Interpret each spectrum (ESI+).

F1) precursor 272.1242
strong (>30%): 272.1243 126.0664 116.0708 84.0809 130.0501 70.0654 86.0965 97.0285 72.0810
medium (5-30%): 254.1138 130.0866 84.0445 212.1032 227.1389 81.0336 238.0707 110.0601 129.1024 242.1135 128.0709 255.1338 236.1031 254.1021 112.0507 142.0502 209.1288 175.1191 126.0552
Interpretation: Best ion formula, uncertain: C11H18N3O5+. RT 21 s.
Assigned peaks: 70.0654: C4H8N+ | 72.0810: C4H10N+ | 81.0336: C5H5O+ | 84.0445: C4H6NO+ | 84.0809: C5H10N+ | 86.0965: C5H12N+ | 97.0285: C5H5O2+ | 110.0601: C6H8NO+ | 112.0507: C4H6N3O+ | 116.0708: C5H10NO2+ | 126.0552: C6H8NO2+ | 126.0664: C5H8N3O+ | 129.1024: C6H13N2O+ | 130.0501: C5H8NO3+ | 130.0866: C6H12NO2+ | 142.0502: C6H8NO3+ | 212.1032: C9H14N3O3+ (C2H4O2 lost) | 236.1031: C11H14N3O3+ (2 H2O lost) | 242.1135: C10H16N3O4+ (CH2O lost) | 254.1138: C11H16N3O4+ (H2O lost) | 272.1243: precursor

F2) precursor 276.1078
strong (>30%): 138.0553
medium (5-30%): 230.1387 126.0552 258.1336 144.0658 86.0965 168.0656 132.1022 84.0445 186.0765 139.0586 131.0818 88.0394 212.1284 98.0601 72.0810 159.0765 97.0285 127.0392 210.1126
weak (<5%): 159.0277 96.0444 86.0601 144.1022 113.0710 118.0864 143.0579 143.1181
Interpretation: Composition C11H18NO7+; not identified further. RT 22 s.
Assigned peaks: 72.0810: C4H10N+ | 84.0445: C4H6NO+ | 86.0601: C4H8NO+ | 86.0965: C5H12N+ | 88.0394: C3H6NO2+ | 96.0444: C5H6NO+ | 97.0285: C5H5O2+ | 98.0601: C5H8NO+ | 126.0552: C6H8NO2+ | 127.0392: C6H7O3+ | 132.1022: C6H14NO2+ | 138.0553: C7H8NO2+ | 144.0658: C6H10NO3+ | 144.1022: C7H14NO2+ | 168.0656: C8H10NO3+ | 186.0765: C8H12NO4+ (C3H6O3 lost)
Chance of each structure: CC(O)=NC1C2OCC(O2)C(O)C1OC(C)C(=O)O as [M+H]+ (0.18) | N-Acetylmuramic Acid, CC(=O)NC1C(O)OC(CO)C(O)C1OC(C)C(=O)O as [M+H-H2O]+ (0.16) | something else (0.66)

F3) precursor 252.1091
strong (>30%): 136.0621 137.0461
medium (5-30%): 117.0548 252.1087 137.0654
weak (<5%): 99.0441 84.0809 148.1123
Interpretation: C10H13N5O3, [M+H]+: Deoxyadenosine or an isomer (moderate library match). c12ncnc(N)c1ncn2C1CC(O)C(CO)O1 The isomer cordycepin (Nc1ncnc2c1ncn2C1OC(CO)CC1O) fits about as well. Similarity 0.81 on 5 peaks. RT 23 s.
Assigned peaks: 99.0441: C5H7O2+ | 117.0548: C5H9O3+ | 136.0621: C5H6N5+ | 252.1087: precursor
